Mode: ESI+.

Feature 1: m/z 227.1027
(70.065,40) C4H8N+ pyrrolinium (proline/pyrrolidine immonium); (84.045,58) C4H6NO+; (84.081,3) C5H10N+; (90.976,2); (113.963,3); (116.071,100) C5H10NO2+; (139.039,3) C7H7O3+ loss of C3H8N2O; (163.940,2); (181.097,17) C9H13N2O2+ loss of CH2O2; (203.937,2); (209.093,11) C10H13N2O3+ loss of H2O; (227.103,26) C10H15N2O4+ precursor.
Which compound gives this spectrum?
Level 2: PyroGlu-Pro | C10H14N2O4 | [M+H]+ | O=C1CCC(C(=O)N2CCCC2C(=O)O)N1. Belongs to Organic acids and derivatives / Carboxylic acids and derivatives. Observed at 32 s.

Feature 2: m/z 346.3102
(57.070,5) C4H9+; (58.066,3); (67.055,3); (69.070,2); (71.086,9) C5H11+; (81.070,9) C6H9+; (84.081,6) C5H10N+; (85.065,4); (85.101,5) C6H13+; (91.054,46) C7H7+; (92.057,2); (95.085,11) C7H11+; (109.101,3); (136.112,4); (137.132,2); (155.143,6) C10H19O+; (211.206,100) C14H27O+; (212.209,7); (254.248,9) C16H32NO+ loss of C7H8; (346.311,99) C23H40NO+ precursor.
Annotation?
Likely formula C23H40NO ([M]+, ion C23H40NO+). Observed at 350 s.
Candidates for C23H40NO [M]+, with the chance of each: CCCCCCCCCC(=O)CCCC[N+](C)(C)Cc1ccccc1 (in silico) (0.19); other (0.81)

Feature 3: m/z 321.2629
(57.070,15) C4H9+; (71.086,29) C5H11+; (85.101,20) C6H13+; (89.060,100); (107.070,6) C4H11O3+; (133.086,29); (151.096,5) C6H15O4+; (177.112,5); (195.123,13) C8H19O5+; (279.079,2).
Which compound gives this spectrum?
Composition C17H37O5+; not identified further. Likely class: Organooxygen compounds. Observed at 356 s.

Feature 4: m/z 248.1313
(57.034,6) C3H5O+; (76.917,4); (83.956,4); (84.960,5); (108.002,4); (109.101,7) C8H13+; (122.027,64) C3H8NO2S+; (127.112,49) C8H15O+; (130.065,99) C9H8N+; (131.069,20); (159.084,100) C8H15OS+ loss of C3H7NO2; (172.075,21); (184.968,4); (186.866,4); (192.910,5); (197.013,5); (210.923,4); (213.112,6); (248.130,7) C11H22NO3S+ precursor.
What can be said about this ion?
Likely formula C11H21NO3S ([M+H]+, ion C11H22NO3S+). Likely class: Carboxylic acids and derivatives. Observed at 184 s.
Candidates for C11H21NO3S [M+H]+, with the chance of each: CCCCCC(=O)CCSCC(N)C(=O)O (in silico) (0.10); other (0.90)

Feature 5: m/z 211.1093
(80.948,3); (84.960,2); (87.044,2); (88.953,9); (98.984,100) H4O4P+; (147.080,3); (147.990,2); (151.039,2); (164.107,13); (165.007,7); (183.018,2); (192.102,13); (193.106,3).
What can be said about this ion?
Likely formula C8H19O4P ([M+H]+, ion C8H20O4P+). Likely class: Organic phosphoric acids and derivatives. Observed at 198 s.
Candidates for C8H19O4P [M+H]+, with the chance of each: Di-n-butyl phosphate, CCCCOP(=O)(O)OCCCC (0.20); other (0.80)

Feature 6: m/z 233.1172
(84.960,12); (159.117,12) C12H15+ loss of C2H2O3; (176.939,3); (187.111,8) C13H15O+ loss of CH2O2; (210.950,17); (214.122,3); (215.107,100) C14H15O2+ loss of H2O; (216.110,6); (228.961,9).
Annotation?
Likely formula C14H16O3 ([M+H]+, ion C14H17O3+). Observed at 259 s.

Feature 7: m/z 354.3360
(67.055,2); (71.049,12) C4H7O+; (81.070,10) C6H9+; (85.101,4); (95.085,4) C7H11+; (103.075,3); (105.070,2); (109.101,2); (119.050,3); (127.075,11) C7H11O2+; (133.100,2); (151.112,5) C10H15O+; (155.143,80) C10H19O+; (156.146,3); (169.122,100) C10H17O2+; (170.125,7); (186.221,3); (200.201,5) C12H26NO+; (308.900,16); (326.911,3); (331.915,2); (352.806,3); (354.337,71) C22H44NO2+ precursor.
Identity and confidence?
Composition C22H44NO2+; not identified further. Observed at 338 s.

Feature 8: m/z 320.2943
(57.070,2) C4H9+; (58.065,7) C3H8N+; (69.070,4) C5H9+; (81.070,1); (83.086,3) C6H11+; (91.054,36) C7H7+; (92.058,3); (97.102,1); (108.058,1); (109.101,1); (111.117,1); (113.060,1); (127.112,1); (136.112,5) C9H14N+; (165.090,1); (166.977,1); (183.175,12) C12H23O+; (210.222,1); (212.237,7) C14H30N+; (213.240,1); (226.215,1); (227.220,1); (228.232,10) C14H30NO+ loss of C7H8; (279.127,2); (303.155,1); (320.294,100) C21H38NO+ precursor.
Best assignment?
Composition C21H38NO+; not identified further. Likely class: Benzene and substituted derivatives. Observed at 296 s.

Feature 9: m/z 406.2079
(69.070,4); (80.952,5); (121.065,8) C8H9O+; (131.086,41) C10H11+; (149.096,16) C10H13O+; (163.111,5) C11H15O+; (167.070,24) C9H11O3+; (191.107,20) C12H15O2+; (209.117,100) C12H17O3+; (210.122,6); (227.089,6); (231.066,4); (231.861,4).
Annotation?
Likely formula C18H28O9 ([M+NH4]+, ion C18H32NO9+). Likely class: Fatty Acyls. Observed at 137 s.
Candidates for C18H28O9 [M+NH4]+, with the chance of each: CC=CC(CC1C(=O)CCC1CC(=O)O)OC1OC(CO)C(O)C(O)C1O (0.14); beta-Glucopyranosyl-11-hydroxyjasmonic acid, CC(C=CCC1C(=O)CCC1CC(=O)O)OC1OC(CO)C(O)C(O)C1O (0.14); O=C(O)CC1CCC(=O)C1CCC=CCOC1OC(CO)C(O)C(O)C1O (0.09); O=C(O)CC1CCC(=O)C1CC=CCCOC1C(CO)OC(O)C(O)C1O (0.05); other (0.58)

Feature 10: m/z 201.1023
(128.951,5); (130.065,2); (131.974,7); (132.081,17) C9H10N+ loss of C3H3NO; (146.962,4); (149.985,3); (155.975,3); (158.083,3); (159.092,100) C10H11N2+ loss of C2H2O; (159.969,2); (160.076,6) C10H10NO+ loss of C2H3N; (160.095,5); (177.956,3); (177.979,2); (184.076,4) C12H10NO+ loss of NH3; (201.102,12) C12H13N2O+ precursor.
Best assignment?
Composition C12H13N2O+; not identified further. May be an in-source fragment. Observed at 176 s.

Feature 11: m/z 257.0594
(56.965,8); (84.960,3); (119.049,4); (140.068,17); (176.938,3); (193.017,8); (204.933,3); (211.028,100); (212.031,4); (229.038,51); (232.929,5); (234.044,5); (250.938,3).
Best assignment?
Unknown. Observed at 222 s.

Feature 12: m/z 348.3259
(55.055,3) C4H7+; (57.070,4) C4H9+; (58.066,5) C3H8N+; (69.070,12) C5H9+; (71.050,1); (71.086,3) C5H11+; (81.070,2) C6H9+; (83.086,9) C6H11+; (91.054,42) C7H7+; (92.057,2); (95.086,2) C7H11+; (97.101,8) C7H13+; (111.117,4) C8H15+; (136.112,27) C9H14N+; (211.206,12) C14H27O+; (212.209,5); (240.269,7) C16H34N+; (256.264,5) C16H34NO+ loss of C7H8; (348.326,100) C23H42NO+ precursor.
What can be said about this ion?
Composition C23H42NO+; not identified further. Likely class: Benzene and substituted derivatives. Observed at 348 s.

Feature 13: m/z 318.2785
(57.070,3); (67.055,2); (71.049,10) C4H7O+; (71.086,4); (81.070,5) C6H9+; (91.054,7) C7H7+; (95.085,6) C7H11+; (109.101,5) C8H13+; (123.117,3); (136.112,8) C9H14N+; (141.127,2); (183.174,100) C12H23O+; (184.178,7); (318.279,27) C21H36NO+ precursor.
Annotation?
Composition C21H36NO+; not identified further. Likely class: Benzene and substituted derivatives. Observed at 320 s.

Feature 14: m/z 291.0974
(60.081,7); (84.081,12) C5H10N+; (85.028,48) C4H5O2+; (86.032,7); (100.039,9) C4H6NO2+; (111.044,22) C6H7O2+; (114.055,21) C5H8NO2+; (118.086,7); (120.081,11) C8H10N+; (128.071,9) C6H10NO2+; (129.054,10) C6H9O3+; (146.045,23) C5H8NO4+; (146.060,8) C9H8NO+; (158.060,32) C10H8NO+; (159.028,40); (160.076,72) C10H10NO+; (161.080,9); (199.087,24) C12H11N2O+ loss of C2H4O4; (201.102,22) C12H13N2O+ loss of C2H2O4; (213.076,10) C10H13O5+ loss of C4H2N2; (217.098,8) C12H13N2O2+ loss of C2H2O3; (222.044,20); (231.086,6); (240.055,17); (245.092,100) C13H13N2O3+ loss of CH2O2; (246.096,6); (250.038,19); (291.099,31) C14H15N2O5+ precursor.
Best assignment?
Likely formula C14H14N2O5 ([M+H]+, ion C14H15N2O5+). Observed at 33 s.
Candidates for C14H14N2O5 [M+H]+, with the chance of each: Indole-3-acetyl-L-aspartic acid, O=C(O)CC(NC(=O)Cc1c[nH]c2ccccc12)C(=O)O (0.09); CC1(C(=O)O)NC(C(=O)O)CC12C(=O)Nc1ccccc12 (in silico) (0.05); other (0.86)

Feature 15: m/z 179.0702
(50.909,4); (55.018,28) C3H3O+; (55.935,3); (56.965,67); (58.066,25); (73.029,7) C3H5O2+; (84.960,6); (88.022,19); (91.054,21) C7H7+ loss of C3H4O3; (97.991,23); (105.070,20) C8H9+ loss of C2H2O3; (116.002,25); (119.049,89) C8H7O+ loss of C2H4O2; (128.951,6); (133.065,27) C9H9O+ loss of CH2O2; (134.012,9); (146.961,8); (147.044,100) C9H7O2+ loss of CH4O; (147.130,4); (155.975,22); (161.060,62) C10H9O2+ loss of H2O; (174.985,20); (179.069,47) C10H11O3+ precursor.
Annotation?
Likely formula C10H10O3 ([M+H]+, ion C10H11O3+). Observed at 188 s.
Candidates for C10H10O3 [M+H]+, with the chance of each: Coniferyl aldehyde, COc1cc(C=CC=O)ccc1O (0.18); 3-(3-hydroxy-4-methoxyphenyl)prop-2-enal, COc1ccc(C=CC=O)cc1O (0.05); Methyl 4-hydroxycinnamate, COC(=O)C=Cc1ccc(O)cc1 (0.05); other (0.72)

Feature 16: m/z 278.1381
(80.948,4); (124.087,5); (156.012,5); (204.044,7); (213.923,7); (216.139,3); (217.109,7); (232.097,4); (232.134,4); (242.117,14) C15H16NO2+ loss of 2 H2O; (244.097,3); (260.128,100) C15H18NO3+ loss of H2O; (261.131,8); (262.107,15) C14H16NO4+ loss of CH4; (263.110,5); (278.138,39) C15H20NO4+ precursor.
Annotation?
Best ion formula, uncertain: C15H20NO4+. Observed at 244 s.

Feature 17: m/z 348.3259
(58.066,13) C3H8N+; (82.945,1); (91.054,41) C7H7+; (92.057,1); (113.060,3); (238.251,1); (240.268,1); (256.264,21) C16H34NO+ loss of C7H8; (257.267,1); (258.184,1); (304.189,1); (348.326,100) C23H42NO+ precursor.
Annotation?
Composition C23H42NO+; not identified further. Likely class: Benzene and substituted derivatives. Observed at 309 s.

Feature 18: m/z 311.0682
(76.022,6) C2H6NS+; (122.027,100) C3H8NO2S+; (148.039,50) C8H6NO2+; (149.069,6); (164.038,66) C5H10NO3S+; (167.043,6); (230.251,6); (277.297,5); (288.928,32); (303.045,7).
What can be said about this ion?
Likely formula C13H14N2O5S ([M+H]+, ion C13H15N2O5S+). Likely class: Carboxylic acids and derivatives. Observed at 167 s.

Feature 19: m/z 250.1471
(55.055,4) C4H7+; (59.050,32) C3H7O+; (69.070,100) C5H9+; (105.000,4); (111.117,43) C8H15+; (117.091,4); (129.070,2); (129.127,14) C8H17O+; (175.076,2); (191.070,8); (191.106,3); (203.938,4); (204.139,7); (208.943,4); (226.922,5); (226.955,5); (232.928,4); (233.081,8); (233.120,19) C11H21O3S+ loss of NH3; (250.146,4) C11H24NO3S+ precursor.
Annotation?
Composition C11H24NO3S+; not identified further. Likely class: Carboxylic acids and derivatives. Observed at 180 s.

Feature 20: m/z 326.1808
(83.086,10) C6H11+; (83.899,5); (85.029,100) C4H5O2+; (91.039,8) C3H7O3+; (97.029,23) C5H5O2+; (101.096,8) C6H13O+; (127.039,37) C6H7O3+; (129.102,8); (136.086,5); (138.052,6); (145.050,35) C6H9O4+; (226.915,6); (244.927,8); (274.907,7); (289.014,6).
What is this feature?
Likely formula C13H24O8 ([M+NH4]+, ion C13H28NO8+). Likely class: Fatty Acyls. Observed at 157 s.

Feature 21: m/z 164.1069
(71.049,6) C4H7O+ loss of C6H7N; (94.065,100) C6H8N+ loss of C4H6O; (95.069,3); (100.024,8); (116.966,5); (117.055,3); (118.035,3); (118.963,2); (139.982,11); (140.030,3); (140.982,6); (141.025,3); (141.978,8); (164.107,54) C10H14NO+ precursor.
What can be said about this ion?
Likely formula C10H13NO ([M+H]+, ion C10H14NO+). Observed at 222 s.
Candidates for C10H13NO [M+H]+, with the chance of each: N-phenylbutanamide, CCCC(=O)Nc1ccccc1 (0.43); 2-methyl-N-phenylpropanamide, CC(C)C(=O)Nc1ccccc1 (0.03); other (0.54)

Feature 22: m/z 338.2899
(55.055,2); (57.070,16) C4H9+; (67.055,4); (69.070,6) C5H9+; (71.086,32) C5H11+; (73.065,4); (81.070,5) C6H9+; (83.086,4); (85.101,18) C6H13+; (89.060,100); (91.054,4); (95.085,4) C7H11+; (107.070,6) C4H11O3+; (109.101,2); (133.086,39); (151.096,5) C6H15O4+; (177.112,8); (195.123,33) C8H19O5+; (215.201,5); (302.283,5); (321.263,31) C17H37O5+ loss of NH3; (322.267,4).
What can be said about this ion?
Likely formula C17H36O5 ([M+NH4]+, ion C17H40NO5+). Likely class: Organooxygen compounds. Observed at 355 s.
Candidates for C17H36O5 [M+NH4]+, with the chance of each: 2-[2-[2-(2-nonoxyethoxy)ethoxy]ethoxy]ethanol, CCCCCCCCCOCCOCCOCCOCCO (0.29); 2-[2-[2-[2-(7-methyloctoxy)ethoxy]ethoxy]ethoxy]ethanol, CC(C)CCCCCCOCCOCCOCCOCCO (0.18); 2-[2-[2-[2-(6-methyloctoxy)ethoxy]ethoxy]ethoxy]ethanol, CCC(C)CCCCCOCCOCCOCCOCCO (0.09); other (0.44)
